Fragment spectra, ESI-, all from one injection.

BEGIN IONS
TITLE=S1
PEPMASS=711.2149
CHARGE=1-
163.0401 100 C9H7O3-
355.1037 63 C16H19O9-
119.0501 39 C8H7O-
209.0668 32 C7H13O7-
85.0295 6 C4H5O2-
191.0559 6 C7H11O6-
129.0193 5 C5H5O4-
END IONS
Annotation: Composition C32H39O18-; not identified further. Confidence 1.00. Energy setting: 27.5.

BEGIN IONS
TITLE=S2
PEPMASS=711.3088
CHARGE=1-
207.0875 100 C8H15O6-
567.2664 71 C25H43O14- (C6H8O4 lost)
711.3096 70 precursor
59.0138 48 C2H3O2-
101.0244 43 C4H5O3-
57.0345 34 C3H5O-
275.0777 29 C11H15O8-
291.1820 29 C14H27O6-
161.0454 28 C6H9O5-
71.0138 22 C3H3O2-
359.1718 22 C17H27O8-
113.0243 20 C5H5O3-
99.0451 19 C5H7O2-
609.2759 15 C27H45O15- (C4H6O3 lost)
85.0293 12 C4H5O2-
125.0242 12 C6H5O3-
73.0294 11 C3H5O2-
651.4060 6
97.0293 6 C5H5O2-
159.0293 5 C6H7O5-
83.0138 5 C4H3O2-
401.1813 5 C19H29O9-
143.0347 5 C6H7O4-
END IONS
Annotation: Best ion formula, uncertain: C31H51O18-. Confidence 0.60. Energy setting: 27.5.

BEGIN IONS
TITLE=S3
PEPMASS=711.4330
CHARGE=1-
651.4122 100 C36H59O10- (C2H4O2 lost)
59.0138 62 C2H3O2-
89.0244 38 C3H5O3-
71.0137 24 C3H3O2-
101.0244 16 C4H5O3-
119.0349 13 C4H7O4-
113.0244 11 C5H5O3-
85.0295 5 C4H5O2-
179.0561 4 C6H11O6-
END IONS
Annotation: Composition C38H63O12-; not identified further. Confidence 0.95. Energy setting: 27.5.

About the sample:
Organism listed for the study: Astragalus membranaceus
Mass spectrometer: Q Exactive
Title: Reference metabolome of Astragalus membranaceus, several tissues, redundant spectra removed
